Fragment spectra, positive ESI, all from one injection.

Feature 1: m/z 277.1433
- major (15-100%): 81.070 [C6H9+]; 123.081 [C8H11O+]; 137.060 [C8H9O2+]; 145.101 [C11H13+]; 149.023 [C8H5O3+]; 175.075 [C11H11O2+]; 245.116; 259.170; 277.144 [C16H21O4+ (precursor)]
- minor (0-15%): 93.070 [C7H9+]; 95.086 [C7H11+]; 119.086 [C9H11+]; 161.096 [C11H13O+]; 259.133 [C16H19O3+]
Result: Ion formula C16H21O4+; adduct and structure open. Elutes at 9.2 min.

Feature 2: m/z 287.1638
- major (15-100%): 91.055 [C7H7+]; 105.070 [C8H9+]; 107.050 [C7H7O+]; 107.086; 119.086 [C9H11+]; 131.086 [C10H11+]; 133.101; 143.085 [C11H11+]; 145.101 [C11H13+]; 173.096 [C12H13O+]; 185.096 [C13H13O+]; 227.143; 269.154 [C18H21O2+]; 287.164 [C18H23O3+ (precursor)]
Result: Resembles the [M+H]+ spectrum of a known compound (CCCCC=CC=CC1=C(C=CCCCCC(=O)O)CCC1=O, m/z 317.2111); the precursor differs by -C2H6. 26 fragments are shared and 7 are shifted. So [M+H]+ of C18H22O3. The formula is firmer than the structure. Elutes at 9.2 min.

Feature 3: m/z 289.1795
- major (15-100%): 88.076; 90.977; 91.055 [C7H7+]; 105.070 [C8H9+]; 106.087; 109.065 [C7H9O+]; 131.086 [C10H11+]; 133.101 [C10H13+]; 145.101 [C11H13+]; 149.060 [C9H9O2+]; 211.148 [C16H19+]; 229.158 [C16H21O+]; 271.169 [C18H23O2+]; 289.180 [C18H25O3+ (precursor)]
Result: Ion formula C18H25O3+; adduct and structure open. Elutes at 9.2 min.

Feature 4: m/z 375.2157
- major (15-100%): 91.055 [C7H7+]; 105.070 [C8H9+]; 375.216 [C22H31O5+ (precursor)]
- minor (0-15%): 79.055 [C6H7+]; 81.070 [C6H9+]; 93.070 [C7H9+]; 95.050 [C6H7O+]; 95.086 [C7H11+]; 107.086 [C8H11+]; 109.065 [C7H9O+]; 119.086 [C9H11+]; 131.086 [C10H11+]; 133.101 [C10H13+]; 357.205
Result: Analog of Canrenoic acid (CC12CCC(=O)C=C1C=CC1C2CCC2(C)C1CCC2(O)CCC(=O)O); mass difference +15.9949, +O. (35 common, 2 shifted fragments) Formula C22H30O5, [M+H]+. Reads as an extra oxygen (hydroxylated or oxidized form). Treat the relationship as a lead only. Elutes at 9.2 min.

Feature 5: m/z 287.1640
- major (15-100%): 173.096 [C12H13O+]
- minor (0-15%): 91.055 [C7H7+]; 93.070 [C7H9+]; 105.070 [C8H9+]; 107.050 [C7H7O+]; 117.070 [C9H9+]; 121.065 [C8H9O+]; 143.086 [C11H11+]; 145.065 [C10H9O+]; 145.101 [C11H13+]; 161.096 [C11H13O+]; 251.143 [C18H19O+]; 269.154 [C18H21O2+]; 287.163 [C18H23O3+ (precursor)]
Result: Ion formula C18H23O3+; adduct and structure open. Elutes at 9.3 min.

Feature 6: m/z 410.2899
- major (15-100%): 79.055 [C6H7+]; 81.070 [C6H9+]; 91.055 [C7H7+]; 93.070 [C7H9+]; 105.070 [C8H9+]; 117.070 [C9H9+]; 119.086 [C9H11+]; 129.070 [C10H9+]; 131.086 [C10H11+]; 143.086 [C11H11+]; 145.101 [C11H13+]; 157.101 [C12H13+]; 171.117 [C13H15+]; 185.132 [C14H17+]
Result: C23H40NO5+; most likely C23H36O5 as [M+NH4]+. No structure assigned. Elutes at 9.3 min.

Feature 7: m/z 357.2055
- major (15-100%): 79.055 [C6H7+]; 91.055 [C7H7+]; 93.070 [C7H9+]; 105.070 [C8H9+]; 117.070 [C9H9+]; 119.086 [C9H11+]; 129.070 [C10H9+]; 131.086 [C10H11+]; 143.086 [C11H11+]; 161.096 [C11H13O+]; 339.194; 357.205 [C22H29O4+ (precursor)]
- minor (0-15%): 81.071 [C6H9+]; 107.050 [C7H7O+]
Result: Ion formula C22H29O4+; adduct and structure open. Elutes at 9.3 min.

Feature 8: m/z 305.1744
- major (15-100%): 245.154 [C16H21O2+]; 305.175 [C18H25O4+ (precursor)]
- minor (0-15%): 119.086 [C9H11+]; 121.065 [C8H9O+]; 135.081 [C9H11O+]; 151.075 [C9H11O2+]; 159.117 [C12H15+]; 161.096 [C11H13O+]; 189.091 [C12H13O2+]; 203.107 [C13H15O2+]; 227.143 [C16H19O+]; 231.102 [C14H15O3+]; 249.112 [C14H17O4+]; 287.165 [C18H23O3+]
Result: Ion formula C18H25O4+; adduct and structure open. Elutes at 9.3 min.

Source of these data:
Source given for the study: environmental samples
Mass spectrometer: Q Exactive
Method: IODA acquisition, positive mode
Material: seawater dissolved organic matter
Dataset: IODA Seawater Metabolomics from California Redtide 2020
